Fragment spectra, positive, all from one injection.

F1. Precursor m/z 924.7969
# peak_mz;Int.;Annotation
91.0542;80;C7H7+
93.0699;61;C7H9+
95.0855;307;C7H11+
97.1011;104;C7H13+
105.0698;70;C8H9+
109.1011;201;C8H13+
117.0697;69;C9H9+
119.0854;87;C9H11+
121.1010;62;C9H13+
123.1167;129;C9H15+
131.0853;110;C10H11+
133.1011;72;C10H13+
145.1011;64;C11H13+
239.2367;89;C16H31O+
267.2678;63;C18H35O+
293.2256;69;C22H29+
311.2364;65;C22H31O+
313.2733;73;C19H37O3+
341.3040;90;C21H41O3+
579.5342;1000;C37H71O4+
623.5019;219;C41H67O4+
651.5336;175;C43H71O4+
What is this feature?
Level 3: TG 56:6 | C59H102O6 | [M+NH4]+. Observed at 71.3 min.

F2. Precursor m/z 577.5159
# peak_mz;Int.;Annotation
93.0698;152;C7H9+
95.0855;1000;C7H11+
96.0888;38;
97.1011;422;C7H13+
107.0854;139;C8H11+
109.1011;664;C8H13+
111.0803;40;C7H11O+
111.1167;155;C8H15+
121.1010;397;C9H13+
123.1166;271;C9H15+
135.1166;349;C10H15+
137.1322;105;C10H17+
139.1114;39;
149.1322;165;C11H17+
151.1479;63;C11H19+
153.1272;37;
163.1479;64;C12H19+
165.1635;59;C12H21+
239.2364;62;C16H31O+
247.2417;86;C18H31+
265.2521;107;C18H33O+
577.5178;166;C37H69O4+ precursor
What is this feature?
Composition C37H69O4+; not identified further. Likely class: Glycerolipids. Estimated probability 1.00. Observed at 71.5 min.

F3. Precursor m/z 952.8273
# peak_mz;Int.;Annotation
91.0542;107;C7H7+
93.0698;86;C7H9+
95.0854;295;C7H11+
97.1010;129;C7H13+
105.0698;90;C8H9+
109.1010;219;C8H13+
111.1166;84;C8H15+
117.0697;92;C9H9+
119.0853;123;C9H11+
123.1166;122;C9H15+
131.0852;135;C10H11+
133.1010;86;C10H13+
145.1009;107;C11H13+
159.1165;72;C12H15+
171.1165;83;C13H15+
201.1633;76;C15H21+
267.2678;101;C18H35O+
293.2255;88;C22H29+
311.2367;82;C22H31O+
341.3042;146;C21H41O3+
607.5652;1000;C39H75O4+
651.5334;447;C43H71O4+
Which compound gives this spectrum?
triacylglycerol; TG 58:6; C61H106O6; [M+NH4]+. Observed at 71.9 min.

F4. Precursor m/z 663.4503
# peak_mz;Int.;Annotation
439.2024;171;C26H32O4P+
495.2645;1000;C30H40O4P+ (C12H24 lost)
551.3276;546;C34H48O4P+ (C8H16 lost)
607.3899;109;C38H56O4P+ (C4H8 lost)
Best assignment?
C42H63O4P, seen as [M+H]+. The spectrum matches Tris(2,4-di-tert-butylphenyl)phosphate, CC(C)(C)c1ccc(OP(=O)(Oc2ccc(C(C)(C)C)cc2C(C)(C)C)Oc2ccc(C(C)(C)C)cc2C(C)(C)C)c(C(C)(C)C)c1 (MSI level 2). (Organic phosphoric acids and derivatives). Observed at 71.9 min.

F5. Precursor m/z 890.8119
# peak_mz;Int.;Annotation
93.0697;134;C7H9+
95.0853;1000;C7H11+
97.1010;431;C7H13+
107.0853;151;C8H11+
109.1010;555;C8H13+
111.0804;142;C7H11O+
111.1166;122;C8H15+
121.1009;517;C9H13+
123.1165;368;C9H15+
135.1165;462;C10H15+
137.1322;161;C10H17+
139.1115;80;C9H15O+
149.1322;148;C11H17+
163.1476;92;C12H19+
247.2407;69;C18H31+
265.2515;160;C18H33O+
577.5253;82;
589.5165;68;C38H69O4+
591.5336;393;C38H71O4+
603.5317;114;C39H71O4+
605.5464;91;C39H73O4+
617.5477;138;C40H73O4+
What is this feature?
Level 3: TG 53:2 | C56H104O6 | [M+NH4]+. Observed at 72.0 min.

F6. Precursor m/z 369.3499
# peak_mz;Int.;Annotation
95.0854;201;C7H11+
109.1010;247;C8H13+
121.1009;106;C9H13+
123.1166;127;C9H15+
133.1009;98;C10H13+
135.1166;301;C10H15+
147.1165;412;C11H15+
149.1322;165;C11H17+
161.1321;355;C12H17+
163.1477;80;C12H19+
175.1477;162;C13H19+ (C14H26 lost)
189.1633;104;C14H21+ (C13H24 lost)
203.1789;97;C15H23+ (C12H22 lost)
215.1789;143;C16H23+ (C11H22 lost)
229.1944;77;C17H25+ (C10H20 lost)
233.2258;76;C17H29+ (C10H16 lost)
243.2103;112;C18H27+ (C9H18 lost)
257.2257;87;C19H29+ (C8H16 lost)
259.2415;146;C19H31+ (C8H14 lost)
273.2570;79;C20H33+ (C7H12 lost)
287.2727;84;C21H35+ (C6H10 lost)
369.3509;1000;C27H45+ precursor
What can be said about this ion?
Composition C27H45+; not identified further. Likely class: Steroids and steroid derivatives. Estimated probability 1.00. Observed at 72.1 min.

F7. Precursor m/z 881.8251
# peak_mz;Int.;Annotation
95.0854;1000;C7H11+
96.0887;388;
97.1009;396;C7H13+
98.1044;131;
109.1009;676;C8H13+
110.1042;268;
111.1166;178;C8H15+
121.1008;204;C9H13+
123.1164;303;C9H15+
124.1195;154;
135.1166;179;C10H15+
137.1319;116;C10H17+
240.2401;115;
265.2527;124;C18H33O+
578.5183;180;
579.5247;325;
580.5322;435;
581.5390;291;
582.5417;246;C36H72NO4+
606.5502;154;
607.5535;266;
608.5602;195;C38H74NO4+
Best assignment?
Formula only (level 4): C54H105NO6, [M+NH4]+. Observed at 72.2 min.

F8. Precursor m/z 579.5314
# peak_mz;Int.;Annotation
95.0854;788;C7H11+
96.0888;24;
97.1010;324;C7H13+
109.1010;579;C8H13+
111.1167;153;C8H15+
121.1010;24;
123.1166;329;C9H15+
125.1321;50;C9H17+
137.1321;157;C10H17+
151.1479;62;C11H19+
165.1634;41;C12H21+
221.2258;32;C16H29+
239.2364;165;C16H31O+
249.2573;30;
267.2675;97;C18H35O+
579.5334;1000;C37H71O4+ precursor
What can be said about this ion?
Composition C37H71O4+; not identified further. Estimated probability 1.00. Observed at 72.3 min.

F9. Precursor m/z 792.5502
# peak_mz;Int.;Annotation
95.0854;79;C7H11+
107.0564;44;
121.1008;60;C9H13+
123.1169;68;C9H15+
124.0655;49;
131.0849;90;C10H11+
145.1026;76;
171.1165;48;C13H15+
184.0732;267;C5H15NO4P+
191.1677;46;
223.9663;46;
252.2677;99;C17H34N+
255.0118;67;
264.2680;996;C18H34N+
282.2775;111;C18H36NO+
341.3031;97;C21H41O3+
354.2760;60;C17H41NO4P+
426.8949;55;
432.3487;48;
451.2421;45;
508.6092;56;
651.5331;1000;C43H71O4+ (C2H8NO4P lost)
Best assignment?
Composition C45H79NO8P+; not identified further. Likely class: Glycerophospholipids. Estimated probability 1.00. Observed at 72.7 min.

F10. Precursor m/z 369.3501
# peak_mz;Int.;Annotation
95.0854;64;C7H11+
109.1010;87;C8H13+
121.1009;40;C9H13+
123.1166;51;C9H15+
135.1165;126;C10H15+
147.1165;167;C11H15+
149.1321;63;C11H17+
161.1321;157;C12H17+
175.1476;72;C13H19+ (C14H26 lost)
189.1631;51;C14H21+ (C13H24 lost)
203.1789;47;C15H23+ (C12H22 lost)
215.1787;60;C16H23+ (C11H22 lost)
229.1941;39;C17H25+ (C10H20 lost)
233.2259;48;C17H29+ (C10H16 lost)
243.2102;74;C18H27+ (C9H18 lost)
247.2413;37;C18H31+ (C9H14 lost)
257.2257;48;C19H29+ (C8H16 lost)
259.2414;71;C19H31+ (C8H14 lost)
273.2568;34;C20H33+ (C7H12 lost)
287.2726;54;C21H35+ (C6H10 lost)
327.0775;39;
369.3508;1000;C27H45+ precursor
Identity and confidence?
Composition C27H45+; not identified further. Estimated probability 1.00. Observed at 73.1 min.

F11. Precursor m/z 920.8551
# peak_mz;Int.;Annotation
95.0854;362;C7H11+
97.1011;258;C7H13+
109.1009;365;C8H13+
111.1166;154;C8H15+
121.1010;221;C9H13+
123.1167;307;C9H15+
135.1165;171;C10H15+
137.1321;138;C10H17+
219.2097;102;C16H27+
521.4554;287;C33H61O4+
535.4704;362;C34H63O4+
549.4857;171;C35H65O4+
577.5171;113;C37H69O4+
621.5793;346;C40H77O4+
635.5945;181;C41H79O4+
647.5957;466;C42H79O4+
649.6105;1000;C42H81O4+
661.6100;324;C43H81O4+
663.6256;153;C43H83O4+
675.6271;356;C44H83O4+
677.6430;146;C44H85O4+
689.6412;98;C45H85O4+
Best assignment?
Level 3: TG 55:1 | C58H110O6 | [M+NH4]+. Observed at 73.2 min.

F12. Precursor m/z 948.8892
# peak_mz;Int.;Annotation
95.0853;413;C7H11+
97.1010;216;C7H13+
109.1009;327;C8H13+
111.0800;100;C7H11O+
111.1166;131;C8H15+
121.1009;214;C9H13+
123.1165;226;C9H15+
135.1164;156;C10H15+
137.1324;118;C10H17+
237.2209;164;C16H29O+
313.2728;157;C19H37O3+
439.4150;115;C28H55O3+
535.4693;173;C34H63O4+
549.4861;478;C35H65O4+
563.5014;273;C36H67O4+
577.5201;117;C37H69O4+
649.6109;423;C42H81O4+
663.6257;193;C43H83O4+
675.6262;615;C44H83O4+
677.6425;1000;C44H85O4+
689.6417;296;C45H85O4+
703.6567;141;C46H87O4+
Best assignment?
[M+NH4]+ of TG 57:1, C60H114O6 (rule-based lipid annotation). Observed at 73.8 min.

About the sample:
Species: Mus musculus
Instrument: LTQ Orbitrap Velos
Study design: Lipidomics of C57BL/6J mouse cortex after infection with wild-type West Nile virus, an E218A mutant, or mock inoculation with PBS. Samples were collected at 1, 2, 4 and 6 days after infection with 5 mice per group.
Time: 4 days
Strain: C57BL/6J
Treatment: West Nile virus E218A mutant
Method: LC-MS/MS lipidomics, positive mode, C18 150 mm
Material: brain cortex
Extract: MPLEx chloroform/methanol, lipid phase
Project: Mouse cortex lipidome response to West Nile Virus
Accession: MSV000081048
